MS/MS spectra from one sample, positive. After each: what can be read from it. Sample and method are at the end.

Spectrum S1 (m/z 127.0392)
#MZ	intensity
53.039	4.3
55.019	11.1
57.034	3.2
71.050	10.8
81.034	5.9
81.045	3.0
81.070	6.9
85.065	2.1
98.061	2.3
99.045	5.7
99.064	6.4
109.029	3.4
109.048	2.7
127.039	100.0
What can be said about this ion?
The ion is C6H7O3+. Retention time: 4.9 min.
Peak assignments: 53.039 C4H5+; 55.019 C3H3O+; 57.034 C3H5O+; 71.050 C4H7O+; 81.034 C5H5O+; 99.045 C5H7O2+; 109.029 C6H5O2+; 127.039 C6H7O3+ (precursor)

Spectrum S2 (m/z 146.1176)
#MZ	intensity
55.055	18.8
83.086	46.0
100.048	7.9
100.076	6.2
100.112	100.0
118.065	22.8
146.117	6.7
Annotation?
The ion is C7H16NO2+. Class: Carboxylic acids and derivatives. Retention time: 4.9 min.
Peak assignments: 55.055 C4H7+; 83.086 C6H11+; 100.076 C5H10NO+; 100.112 C6H14N+; 146.117 C7H16NO2+ (precursor)

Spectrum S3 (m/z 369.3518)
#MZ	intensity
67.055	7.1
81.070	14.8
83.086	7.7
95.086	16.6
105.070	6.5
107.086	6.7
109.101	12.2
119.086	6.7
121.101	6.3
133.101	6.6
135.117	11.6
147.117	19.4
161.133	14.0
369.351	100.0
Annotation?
The ion is C27H45+. Class: Steroids and steroid derivatives. Retention time: 5.5 min.
Possible structures (probability): Cholestan-3-One, CC(C)CCCC(C)C1CCC2C3CCC4CC(=O)CCC4(C)C3CCC12C as [M+H-H2O]+ (0.18); 5-beta-cholestan-3-beta,6-beta-diol, CC(C)CCCC(C)C1CCC2C3CC(O)C4CC(O)CCC4(C)C3CCC12C as [M+H-2H2O]+ (0.07); 5beta-cholestane-3alpha,7alpha-diol, CC(C)CCCC(C)C1CCC2C3C(O)CC4CC(O)CCC4(C)C3CCC12C as [M+H-2H2O]+ (0.06); 5alpha-Hydroxycholesterol, CC(C)CCCC(C)C1CCC2C3CCC4(O)CC(O)CCC4(C)C3CCC12C as [M+H-2H2O]+ (0.06); CC(C)CCCC(C)C1CCC2C3CCC4CC(O)CC(O)C4(C)C3CCC12C as [M+H-2H2O]+ (0.05); something else (0.58)
Peak assignments: 67.055 C5H7+; 81.070 C6H9+; 83.086 C6H11+; 95.086 C7H11+; 105.070 C8H9+; 107.086 C8H11+; 109.101 C8H13+; 119.086 C9H11+; 121.101 C9H13+; 133.101 C10H13+; 135.117 C10H15+; 147.117 C11H15+; 161.133 C12H17+; 369.351 C27H45+ (precursor)

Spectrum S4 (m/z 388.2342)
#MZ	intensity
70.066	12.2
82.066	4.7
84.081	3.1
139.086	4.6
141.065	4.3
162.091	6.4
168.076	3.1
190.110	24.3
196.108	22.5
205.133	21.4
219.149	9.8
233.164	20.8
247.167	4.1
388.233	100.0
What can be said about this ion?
[M+H]+ of urapidil (C20H29N5O3); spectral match. COc1ccccc1N1CCN(CCCNc2cc(=O)n(C)c(=O)n2C)CC1. Compound class: Organoheterocyclic compounds > Diazinanes. Retention time: 5.4 min.
Peak assignments: 70.066 C4H8N+; 82.066 C5H8N+; 84.081 C5H10N+; 139.086 C7H11N2O+; 141.065 C6H9N2O2+; 168.076 C7H10N3O2+; 190.110 C9H12N5+; 196.108 C9H14N3O2+; 219.149 C11H17N5+•; 233.164 C12H19N5+•; 388.233 C20H30N5O3+ (precursor)

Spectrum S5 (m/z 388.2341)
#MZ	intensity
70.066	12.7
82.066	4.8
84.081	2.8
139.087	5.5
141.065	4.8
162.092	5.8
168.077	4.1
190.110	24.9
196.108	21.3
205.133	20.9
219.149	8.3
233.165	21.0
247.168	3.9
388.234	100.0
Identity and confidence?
Level 2: urapidil | C20H29N5O3 | [M+H]+ | COc1ccccc1N1CCN(CCCNc2cc(=O)n(C)c(=O)n2C)CC1. Class: Organoheterocyclic compounds / Diazinanes. Retention time: 5.2 min.
Peak assignments: 70.066 C4H8N+; 82.066 C5H8N+; 84.081 C5H10N+; 139.087 C7H11N2O+; 162.092 C10H12NO+; 168.077 C7H10N3O2+; 190.110 C9H12N5+; 196.108 C9H14N3O2+; 205.133 C12H17N2O+; 219.149 C11H17N5+•; 233.165 C12H19N5+•; 247.168 C14H21N3O+•; 388.234 C20H30N5O3+ (precursor)

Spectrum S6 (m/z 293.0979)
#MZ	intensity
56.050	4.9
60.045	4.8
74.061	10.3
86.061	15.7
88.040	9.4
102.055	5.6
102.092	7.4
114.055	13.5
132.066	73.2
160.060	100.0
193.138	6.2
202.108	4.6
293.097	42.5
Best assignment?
[M+H]+ of EDTA (C10H16N2O8); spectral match. O=C(O)CN(CCN(CC(=O)O)CC(=O)O)CC(=O)O. (Carboxylic acids and derivatives). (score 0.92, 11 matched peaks). Retention time: 5.0 min.
Peak assignments: 56.050 C3H6N+; 60.045 C2H6NO+; 74.061 C3H8NO+; 86.061 C4H8NO+; 88.040 C3H6NO2+; 102.055 C4H8NO2+; 114.055 C5H8NO2+; 132.066 C5H10NO3+; 160.060 C6H10NO4+; 293.097 C10H17N2O8+ (precursor)

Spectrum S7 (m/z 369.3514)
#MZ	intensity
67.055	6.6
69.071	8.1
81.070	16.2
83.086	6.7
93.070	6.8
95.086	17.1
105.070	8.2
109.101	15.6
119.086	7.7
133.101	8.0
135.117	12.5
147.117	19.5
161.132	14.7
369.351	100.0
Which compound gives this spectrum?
The ion is C27H45+. Class: Steroids and steroid derivatives. Retention time: 5.1 min.
Possible structures (probability): Cholestan-3-One, CC(C)CCCC(C)C1CCC2C3CCC4CC(=O)CCC4(C)C3CCC12C as [M+H-H2O]+ (0.18); 5-beta-cholestan-3-beta,6-beta-diol, CC(C)CCCC(C)C1CCC2C3CC(O)C4CC(O)CCC4(C)C3CCC12C as [M+H-2H2O]+ (0.07); 5beta-cholestane-3alpha,7alpha-diol, CC(C)CCCC(C)C1CCC2C3C(O)CC4CC(O)CCC4(C)C3CCC12C as [M+H-2H2O]+ (0.06); 5alpha-Hydroxycholesterol, CC(C)CCCC(C)C1CCC2C3CCC4(O)CC(O)CCC4(C)C3CCC12C as [M+H-2H2O]+ (0.06); CC(C)CCCC(C)C1CCC2C3CCC4CC(O)CC(O)C4(C)C3CCC12C as [M+H-2H2O]+ (0.05); something else (0.58)
Peak assignments: 67.055 C5H7+; 69.071 C5H9+; 81.070 C6H9+; 83.086 C6H11+; 93.070 C7H9+; 95.086 C7H11+; 105.070 C8H9+; 109.101 C8H13+; 119.086 C9H11+; 133.101 C10H13+; 135.117 C10H15+; 147.117 C11H15+; 161.132 C12H17+; 369.351 C27H45+ (precursor)

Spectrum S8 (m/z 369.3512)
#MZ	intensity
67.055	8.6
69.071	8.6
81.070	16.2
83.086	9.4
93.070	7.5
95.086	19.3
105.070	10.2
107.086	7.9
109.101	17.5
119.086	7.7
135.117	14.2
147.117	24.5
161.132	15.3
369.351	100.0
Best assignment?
The ion is C27H45+. Class: Steroids and steroid derivatives. Retention time: 4.8 min.
Possible structures (probability): Cholestan-3-One, CC(C)CCCC(C)C1CCC2C3CCC4CC(=O)CCC4(C)C3CCC12C as [M+H-H2O]+ (0.18); 5-beta-cholestan-3-beta,6-beta-diol, CC(C)CCCC(C)C1CCC2C3CC(O)C4CC(O)CCC4(C)C3CCC12C as [M+H-2H2O]+ (0.07); 5beta-cholestane-3alpha,7alpha-diol, CC(C)CCCC(C)C1CCC2C3C(O)CC4CC(O)CCC4(C)C3CCC12C as [M+H-2H2O]+ (0.06); 5alpha-Hydroxycholesterol, CC(C)CCCC(C)C1CCC2C3CCC4(O)CC(O)CCC4(C)C3CCC12C as [M+H-2H2O]+ (0.06); CC(C)CCCC(C)C1CCC2C3CCC4CC(O)CC(O)C4(C)C3CCC12C as [M+H-2H2O]+ (0.05); something else (0.58)
Peak assignments: 67.055 C5H7+; 69.071 C5H9+; 81.070 C6H9+; 83.086 C6H11+; 93.070 C7H9+; 95.086 C7H11+; 105.070 C8H9+; 107.086 C8H11+; 109.101 C8H13+; 119.086 C9H11+; 135.117 C10H15+; 147.117 C11H15+; 161.132 C12H17+; 369.351 C27H45+ (precursor)

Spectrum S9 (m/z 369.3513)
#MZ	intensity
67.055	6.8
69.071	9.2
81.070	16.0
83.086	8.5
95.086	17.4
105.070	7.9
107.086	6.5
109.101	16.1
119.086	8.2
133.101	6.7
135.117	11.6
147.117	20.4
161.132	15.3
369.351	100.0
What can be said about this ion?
The ion is C27H45+. Class: Steroids and steroid derivatives. Retention time: 5.3 min.
Possible structures (probability): Cholestan-3-One, CC(C)CCCC(C)C1CCC2C3CCC4CC(=O)CCC4(C)C3CCC12C as [M+H-H2O]+ (0.18); 5-beta-cholestan-3-beta,6-beta-diol, CC(C)CCCC(C)C1CCC2C3CC(O)C4CC(O)CCC4(C)C3CCC12C as [M+H-2H2O]+ (0.07); 5beta-cholestane-3alpha,7alpha-diol, CC(C)CCCC(C)C1CCC2C3C(O)CC4CC(O)CCC4(C)C3CCC12C as [M+H-2H2O]+ (0.06); 5alpha-Hydroxycholesterol, CC(C)CCCC(C)C1CCC2C3CCC4(O)CC(O)CCC4(C)C3CCC12C as [M+H-2H2O]+ (0.06); CC(C)CCCC(C)C1CCC2C3CCC4CC(O)CC(O)C4(C)C3CCC12C as [M+H-2H2O]+ (0.05); something else (0.58)
Peak assignments: 67.055 C5H7+; 69.071 C5H9+; 81.070 C6H9+; 83.086 C6H11+; 95.086 C7H11+; 105.070 C8H9+; 107.086 C8H11+; 109.101 C8H13+; 119.086 C9H11+; 133.101 C10H13+; 135.117 C10H15+; 147.117 C11H15+; 161.132 C12H17+; 369.351 C27H45+ (precursor)

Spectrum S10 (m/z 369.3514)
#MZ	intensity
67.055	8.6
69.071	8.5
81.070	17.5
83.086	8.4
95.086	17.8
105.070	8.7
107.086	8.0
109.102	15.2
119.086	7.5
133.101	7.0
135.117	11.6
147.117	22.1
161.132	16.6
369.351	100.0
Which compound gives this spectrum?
The ion is C27H45+. Class: Steroids and steroid derivatives. Retention time: 5.0 min.
Possible structures (probability): Cholestan-3-One, CC(C)CCCC(C)C1CCC2C3CCC4CC(=O)CCC4(C)C3CCC12C as [M+H-H2O]+ (0.18); 5-beta-cholestan-3-beta,6-beta-diol, CC(C)CCCC(C)C1CCC2C3CC(O)C4CC(O)CCC4(C)C3CCC12C as [M+H-2H2O]+ (0.07); 5beta-cholestane-3alpha,7alpha-diol, CC(C)CCCC(C)C1CCC2C3C(O)CC4CC(O)CCC4(C)C3CCC12C as [M+H-2H2O]+ (0.06); 5alpha-Hydroxycholesterol, CC(C)CCCC(C)C1CCC2C3CCC4(O)CC(O)CCC4(C)C3CCC12C as [M+H-2H2O]+ (0.06); CC(C)CCCC(C)C1CCC2C3CCC4CC(O)CC(O)C4(C)C3CCC12C as [M+H-2H2O]+ (0.05); something else (0.58)
Peak assignments: 67.055 C5H7+; 69.071 C5H9+; 81.070 C6H9+; 83.086 C6H11+; 95.086 C7H11+; 105.070 C8H9+; 107.086 C8H11+; 109.102 C8H13+; 119.086 C9H11+; 133.101 C10H13+; 135.117 C10H15+; 147.117 C11H15+; 161.132 C12H17+; 369.351 C27H45+ (precursor)

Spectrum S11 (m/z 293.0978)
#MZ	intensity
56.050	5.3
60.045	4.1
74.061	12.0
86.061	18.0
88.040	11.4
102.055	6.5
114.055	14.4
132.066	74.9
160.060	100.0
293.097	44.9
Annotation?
Neutral formula C10H16N2O8 ([M+H]+); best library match EDTA, SMILES O=C(O)CN(CCN(CC(=O)O)CC(=O)O)CC(=O)O. Belongs to Organic acids and derivatives / Carboxylic acids and derivatives. Retention time: 5.1 min.
Peak assignments: 56.050 C3H6N+; 60.045 C2H6NO+; 74.061 C3H8NO+; 86.061 C4H8NO+; 88.040 C3H6NO2+; 102.055 C4H8NO2+; 114.055 C5H8NO2+; 132.066 C5H10NO3+; 160.060 C6H10NO4+; 293.097 C10H17N2O8+ (precursor)

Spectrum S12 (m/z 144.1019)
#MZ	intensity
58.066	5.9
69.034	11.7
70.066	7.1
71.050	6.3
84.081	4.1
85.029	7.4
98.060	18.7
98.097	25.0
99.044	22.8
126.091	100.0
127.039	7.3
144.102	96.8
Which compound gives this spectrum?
The ion is C7H14NO2+. May be an in-source fragment. Retention time: 4.9 min.
Peak assignments: 58.066 C3H8N+; 69.034 C4H5O+; 70.066 C4H8N+; 71.050 C4H7O+; 84.081 C5H10N+; 85.029 C4H5O2+; 98.060 C5H8NO+; 98.097 C6H12N+; 99.044 C5H7O2+; 126.091 C7H12NO+; 144.102 C7H14NO2+ (precursor)

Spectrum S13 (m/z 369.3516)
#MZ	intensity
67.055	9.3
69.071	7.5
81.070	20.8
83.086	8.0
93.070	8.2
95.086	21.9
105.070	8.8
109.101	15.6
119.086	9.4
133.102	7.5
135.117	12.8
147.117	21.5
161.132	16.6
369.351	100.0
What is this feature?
The ion is C27H45+. Class: Steroids and steroid derivatives. Retention time: 5.6 min.
Possible structures (probability): Cholestan-3-One, CC(C)CCCC(C)C1CCC2C3CCC4CC(=O)CCC4(C)C3CCC12C as [M+H-H2O]+ (0.18); 5-beta-cholestan-3-beta,6-beta-diol, CC(C)CCCC(C)C1CCC2C3CC(O)C4CC(O)CCC4(C)C3CCC12C as [M+H-2H2O]+ (0.07); 5beta-cholestane-3alpha,7alpha-diol, CC(C)CCCC(C)C1CCC2C3C(O)CC4CC(O)CCC4(C)C3CCC12C as [M+H-2H2O]+ (0.06); 5alpha-Hydroxycholesterol, CC(C)CCCC(C)C1CCC2C3CCC4(O)CC(O)CCC4(C)C3CCC12C as [M+H-2H2O]+ (0.06); CC(C)CCCC(C)C1CCC2C3CCC4CC(O)CC(O)C4(C)C3CCC12C as [M+H-2H2O]+ (0.05); something else (0.58)
Peak assignments: 67.055 C5H7+; 69.071 C5H9+; 81.070 C6H9+; 83.086 C6H11+; 93.070 C7H9+; 95.086 C7H11+; 105.070 C8H9+; 109.101 C8H13+; 119.086 C9H11+; 133.102 C10H13+; 135.117 C10H15+; 147.117 C11H15+; 161.132 C12H17+; 369.351 C27H45+ (precursor)

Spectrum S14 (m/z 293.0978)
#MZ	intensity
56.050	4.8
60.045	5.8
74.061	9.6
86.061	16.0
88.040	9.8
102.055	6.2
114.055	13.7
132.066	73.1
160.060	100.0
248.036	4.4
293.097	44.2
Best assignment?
[M+H]+ of EDTA (C10H16N2O8); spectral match. O=C(O)CN(CCN(CC(=O)O)CC(=O)O)CC(=O)O. Class: Organic acids and derivatives / Carboxylic acids and derivatives. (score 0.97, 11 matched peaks). Retention time: 4.9 min.
Peak assignments: 56.050 C3H6N+; 60.045 C2H6NO+; 74.061 C3H8NO+; 86.061 C4H8NO+; 88.040 C3H6NO2+; 102.055 C4H8NO2+; 114.055 C5H8NO2+; 132.066 C5H10NO3+; 160.060 C6H10NO4+; 293.097 C10H17N2O8+ (precursor)

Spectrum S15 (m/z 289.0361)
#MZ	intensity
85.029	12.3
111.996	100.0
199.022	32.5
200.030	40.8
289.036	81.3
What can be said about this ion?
No annotation. Retention time: 5.6 min.

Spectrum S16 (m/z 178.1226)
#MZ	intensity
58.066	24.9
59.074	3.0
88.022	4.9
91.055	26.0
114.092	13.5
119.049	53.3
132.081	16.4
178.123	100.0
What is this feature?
The ion is C11H16NO+. Retention time: 4.8 min.
Possible structures for C11H16NO [M]+ (probability): (3-formylphenyl)methyl-trimethylazanium, C[N+](C)(C)Cc1cccc(C=O)c1 (0.28); (2-formylphenyl)methyl-trimethylazanium, C[N+](C)(C)Cc1ccccc1C=O (0.27); trimethyl(phenacyl)azanium, C[N+](C)(C)CC(=O)c1ccccc1 (0.16); (4-formylphenyl)methyl-trimethylazanium, C[N+](C)(C)Cc1ccc(C=O)cc1 (0.04); something else (0.25)
Peak assignments: 58.066 C3H8N+; 91.055 C7H7+; 114.092 C6H12NO+; 119.049 C8H7O+; 132.081 C9H10N+; 178.123 C11H16NO+ (precursor)

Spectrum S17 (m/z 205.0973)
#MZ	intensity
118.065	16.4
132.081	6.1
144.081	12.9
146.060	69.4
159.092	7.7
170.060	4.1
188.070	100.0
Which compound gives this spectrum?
The ion is C11H13N2O2+. Class: Indoles and derivatives. Retention time: 5.1 min.
Peak assignments: 118.065 C8H8N+; 132.081 C9H10N+; 144.081 C10H10N+; 146.060 C9H8NO+; 159.092 C10H11N2+; 170.060 C11H8NO+; 188.070 C11H10NO2+

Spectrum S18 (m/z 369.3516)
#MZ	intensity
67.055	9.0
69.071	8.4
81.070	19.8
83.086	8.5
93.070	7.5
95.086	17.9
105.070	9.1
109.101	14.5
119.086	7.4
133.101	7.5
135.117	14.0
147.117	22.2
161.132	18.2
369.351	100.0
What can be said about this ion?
The ion is C27H45+. Class: Steroids and steroid derivatives. Retention time: 5.4 min.
Possible structures (probability): Cholestan-3-One, CC(C)CCCC(C)C1CCC2C3CCC4CC(=O)CCC4(C)C3CCC12C as [M+H-H2O]+ (0.18); 5-beta-cholestan-3-beta,6-beta-diol, CC(C)CCCC(C)C1CCC2C3CC(O)C4CC(O)CCC4(C)C3CCC12C as [M+H-2H2O]+ (0.07); 5beta-cholestane-3alpha,7alpha-diol, CC(C)CCCC(C)C1CCC2C3C(O)CC4CC(O)CCC4(C)C3CCC12C as [M+H-2H2O]+ (0.06); 5alpha-Hydroxycholesterol, CC(C)CCCC(C)C1CCC2C3CCC4(O)CC(O)CCC4(C)C3CCC12C as [M+H-2H2O]+ (0.06); CC(C)CCCC(C)C1CCC2C3CCC4CC(O)CC(O)C4(C)C3CCC12C as [M+H-2H2O]+ (0.05); something else (0.58)
Peak assignments: 67.055 C5H7+; 69.071 C5H9+; 81.070 C6H9+; 83.086 C6H11+; 93.070 C7H9+; 95.086 C7H11+; 105.070 C8H9+; 109.101 C8H13+; 119.086 C9H11+; 133.101 C10H13+; 135.117 C10H15+; 147.117 C11H15+; 161.132 C12H17+; 369.351 C27H45+ (precursor)

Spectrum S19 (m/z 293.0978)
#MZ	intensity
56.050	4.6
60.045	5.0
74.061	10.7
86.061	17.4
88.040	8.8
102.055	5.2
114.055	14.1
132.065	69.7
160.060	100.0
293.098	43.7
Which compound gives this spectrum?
Best structure, with high confidence: EDTA, O=C(O)CN(CCN(CC(=O)O)CC(=O)O)CC(=O)O (C10H16N2O8, [M+H]+). Class: Carboxylic acids and derivatives. Retention time: 5.3 min.
Possible structures for C10H16N2O8 [M+H]+ (probability): EDTA, O=C(O)CN(CCN(CC(=O)O)CC(=O)O)CC(=O)O (0.94); something else (0.06)
Peak assignments: 56.050 C3H6N+; 60.045 C2H6NO+; 74.061 C3H8NO+; 86.061 C4H8NO+; 88.040 C3H6NO2+; 102.055 C4H8NO2+; 114.055 C5H8NO2+; 132.065 C5H10NO3+; 160.060 C6H10NO4+; 293.098 C10H17N2O8+ (precursor)

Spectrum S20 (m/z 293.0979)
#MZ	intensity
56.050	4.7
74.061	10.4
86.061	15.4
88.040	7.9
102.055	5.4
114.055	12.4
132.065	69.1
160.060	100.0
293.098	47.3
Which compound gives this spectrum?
Best structure, with high confidence: EDTA, O=C(O)CN(CCN(CC(=O)O)CC(=O)O)CC(=O)O (C10H16N2O8, [M+H]+). Class: Carboxylic acids and derivatives. Retention time: 5.4 min.
Possible structures for C10H16N2O8 [M+H]+ (probability): EDTA, O=C(O)CN(CCN(CC(=O)O)CC(=O)O)CC(=O)O (0.94); something else (0.06)
Peak assignments: 56.050 C3H6N+; 74.061 C3H8NO+; 86.061 C4H8NO+; 88.040 C3H6NO2+; 102.055 C4H8NO2+; 114.055 C5H8NO2+; 132.065 C5H10NO3+; 160.060 C6H10NO4+; 293.098 C10H17N2O8+ (precursor)

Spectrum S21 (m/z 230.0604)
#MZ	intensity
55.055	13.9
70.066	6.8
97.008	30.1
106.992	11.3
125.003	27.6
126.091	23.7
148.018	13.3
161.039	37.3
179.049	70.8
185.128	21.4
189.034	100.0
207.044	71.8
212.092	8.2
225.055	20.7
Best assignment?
Not annotated. Retention time: 5.1 min.

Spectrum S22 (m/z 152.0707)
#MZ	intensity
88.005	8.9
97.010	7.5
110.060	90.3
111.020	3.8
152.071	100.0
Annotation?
Level 2: Acetaminophen | C8H9NO2 | [M+H]+ | CC(=O)Nc1ccc(O)cc1 Ambiguous: 3-Acetamidophenol (CC(=O)Nc1cccc(O)c1) fits too. Belongs to Benzenoids > Phenols. Retention time: 5.5 min.
Peak assignments: 110.060 C6H8NO+; 152.071 C8H10NO2+ (precursor)

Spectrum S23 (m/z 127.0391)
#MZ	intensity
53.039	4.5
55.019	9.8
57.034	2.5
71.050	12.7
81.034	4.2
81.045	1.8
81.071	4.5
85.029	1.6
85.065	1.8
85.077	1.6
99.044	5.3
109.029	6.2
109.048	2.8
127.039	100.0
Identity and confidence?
The ion is C6H7O3+. Retention time: 4.8 min.
Peak assignments: 53.039 C4H5+; 55.019 C3H3O+; 57.034 C3H5O+; 71.050 C4H7O+; 81.034 C5H5O+; 85.029 C4H5O2+; 99.044 C5H7O2+; 109.029 C6H5O2+; 127.039 C6H7O3+ (precursor)

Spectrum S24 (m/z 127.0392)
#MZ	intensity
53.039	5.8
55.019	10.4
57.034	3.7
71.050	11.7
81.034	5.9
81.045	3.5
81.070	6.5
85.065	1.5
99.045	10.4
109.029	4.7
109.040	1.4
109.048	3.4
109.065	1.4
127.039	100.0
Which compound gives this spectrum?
The ion is C6H7O3+. Class: Pyrans. Retention time: 5.1 min.
Peak assignments: 53.039 C4H5+; 55.019 C3H3O+; 57.034 C3H5O+; 71.050 C4H7O+; 81.034 C5H5O+; 99.045 C5H7O2+; 109.029 C6H5O2+; 127.039 C6H7O3+ (precursor)

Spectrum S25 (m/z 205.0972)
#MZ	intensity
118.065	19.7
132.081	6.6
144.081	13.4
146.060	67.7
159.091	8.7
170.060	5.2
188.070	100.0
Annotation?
The ion is C11H13N2O2+. Class: Indoles and derivatives. Retention time: 5.0 min.
Peak assignments: 118.065 C8H8N+; 132.081 C9H10N+; 144.081 C10H10N+; 146.060 C9H8NO+; 159.091 C10H11N2+; 170.060 C11H8NO+; 188.070 C11H10NO2+

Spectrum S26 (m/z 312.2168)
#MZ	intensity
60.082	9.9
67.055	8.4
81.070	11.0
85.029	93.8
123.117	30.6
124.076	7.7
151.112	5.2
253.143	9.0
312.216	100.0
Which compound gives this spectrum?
acylcarnitine; CAR 10:2; C17H29NO4; [M+H]+. The chain is known only by its carbons and double bonds. Retention time: 5.6 min.
Peak assignments: 60.082 C3H10N+; 67.055 C5H7+; 81.070 C6H9+; 85.029 C4H5O2+; 123.117 C9H15+; 124.076 C7H10NO+; 151.112 C10H15O+; 312.216 C17H30NO4+ (precursor)

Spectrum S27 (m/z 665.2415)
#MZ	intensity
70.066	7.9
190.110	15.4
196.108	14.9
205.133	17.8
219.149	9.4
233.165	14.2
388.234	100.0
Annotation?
No annotation. Retention time: 5.2 min.

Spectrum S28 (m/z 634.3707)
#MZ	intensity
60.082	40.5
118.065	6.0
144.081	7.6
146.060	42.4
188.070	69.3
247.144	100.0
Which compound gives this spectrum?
No confident match or formula. Retention time: 5.2 min.

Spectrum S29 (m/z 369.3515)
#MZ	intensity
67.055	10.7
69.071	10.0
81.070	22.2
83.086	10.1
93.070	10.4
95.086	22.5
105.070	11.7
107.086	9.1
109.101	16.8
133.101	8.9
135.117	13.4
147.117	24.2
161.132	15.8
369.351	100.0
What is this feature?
The ion is C27H45+. Class: Steroids and steroid derivatives. Retention time: 5.2 min.
Possible structures (probability): Cholestan-3-One, CC(C)CCCC(C)C1CCC2C3CCC4CC(=O)CCC4(C)C3CCC12C as [M+H-H2O]+ (0.18); 5-beta-cholestan-3-beta,6-beta-diol, CC(C)CCCC(C)C1CCC2C3CC(O)C4CC(O)CCC4(C)C3CCC12C as [M+H-2H2O]+ (0.07); 5beta-cholestane-3alpha,7alpha-diol, CC(C)CCCC(C)C1CCC2C3C(O)CC4CC(O)CCC4(C)C3CCC12C as [M+H-2H2O]+ (0.06); 5alpha-Hydroxycholesterol, CC(C)CCCC(C)C1CCC2C3CCC4(O)CC(O)CCC4(C)C3CCC12C as [M+H-2H2O]+ (0.06); CC(C)CCCC(C)C1CCC2C3CCC4CC(O)CC(O)C4(C)C3CCC12C as [M+H-2H2O]+ (0.05); something else (0.58)
Peak assignments: 67.055 C5H7+; 69.071 C5H9+; 81.070 C6H9+; 83.086 C6H11+; 93.070 C7H9+; 95.086 C7H11+; 105.070 C8H9+; 107.086 C8H11+; 109.101 C8H13+; 133.101 C10H13+; 135.117 C10H15+; 147.117 C11H15+; 161.132 C12H17+; 369.351 C27H45+ (precursor)

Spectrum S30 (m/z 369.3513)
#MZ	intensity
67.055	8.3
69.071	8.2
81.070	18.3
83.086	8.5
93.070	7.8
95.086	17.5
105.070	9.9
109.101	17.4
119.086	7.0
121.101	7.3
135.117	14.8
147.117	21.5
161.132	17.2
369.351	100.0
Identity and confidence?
The ion is C27H45+. Class: Steroids and steroid derivatives. Retention time: 4.9 min.
Possible structures (probability): Cholestan-3-One, CC(C)CCCC(C)C1CCC2C3CCC4CC(=O)CCC4(C)C3CCC12C as [M+H-H2O]+ (0.18); 5-beta-cholestan-3-beta,6-beta-diol, CC(C)CCCC(C)C1CCC2C3CC(O)C4CC(O)CCC4(C)C3CCC12C as [M+H-2H2O]+ (0.07); 5beta-cholestane-3alpha,7alpha-diol, CC(C)CCCC(C)C1CCC2C3C(O)CC4CC(O)CCC4(C)C3CCC12C as [M+H-2H2O]+ (0.06); 5alpha-Hydroxycholesterol, CC(C)CCCC(C)C1CCC2C3CCC4(O)CC(O)CCC4(C)C3CCC12C as [M+H-2H2O]+ (0.06); CC(C)CCCC(C)C1CCC2C3CCC4CC(O)CC(O)C4(C)C3CCC12C as [M+H-2H2O]+ (0.05); something else (0.58)
Peak assignments: 67.055 C5H7+; 69.071 C5H9+; 81.070 C6H9+; 83.086 C6H11+; 93.070 C7H9+; 95.086 C7H11+; 105.070 C8H9+; 109.101 C8H13+; 119.086 C9H11+; 121.101 C9H13+; 135.117 C10H15+; 147.117 C11H15+; 161.132 C12H17+; 369.351 C27H45+ (precursor)

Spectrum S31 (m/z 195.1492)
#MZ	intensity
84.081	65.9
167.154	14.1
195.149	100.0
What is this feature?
The ion is C11H19N2O+. Retention time: 5.1 min.
Peak assignments: 84.081 C5H10N+; 167.154 C10H19N2+; 195.149 C11H19N2O+ (precursor)

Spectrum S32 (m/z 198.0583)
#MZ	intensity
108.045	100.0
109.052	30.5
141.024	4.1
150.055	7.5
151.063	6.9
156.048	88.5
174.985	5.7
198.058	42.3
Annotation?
The ion is C9H12NO2S+. Class: Phenols. Retention time: 5.0 min.
Peak assignments: 108.045 C6H6NO+; 109.052 C6H7NO+•; 150.055 C8H8NO2+; 156.048 C7H10NOS+; 198.058 C9H12NO2S+ (precursor)

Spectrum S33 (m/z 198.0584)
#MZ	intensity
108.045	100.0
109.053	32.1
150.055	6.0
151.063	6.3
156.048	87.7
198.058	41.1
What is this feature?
The ion is C9H12NO2S+. Class: Phenols. Retention time: 5.4 min.
Peak assignments: 108.045 C6H6NO+; 109.053 C6H7NO+•; 150.055 C8H8NO2+; 156.048 C7H10NOS+; 198.058 C9H12NO2S+ (precursor)

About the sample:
Organism: Homo sapiens
Study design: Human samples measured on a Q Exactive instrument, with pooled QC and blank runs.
Method: Q Exactive
Project: data grenoble-08-06-2020-blabla
Tags: chu
Accession: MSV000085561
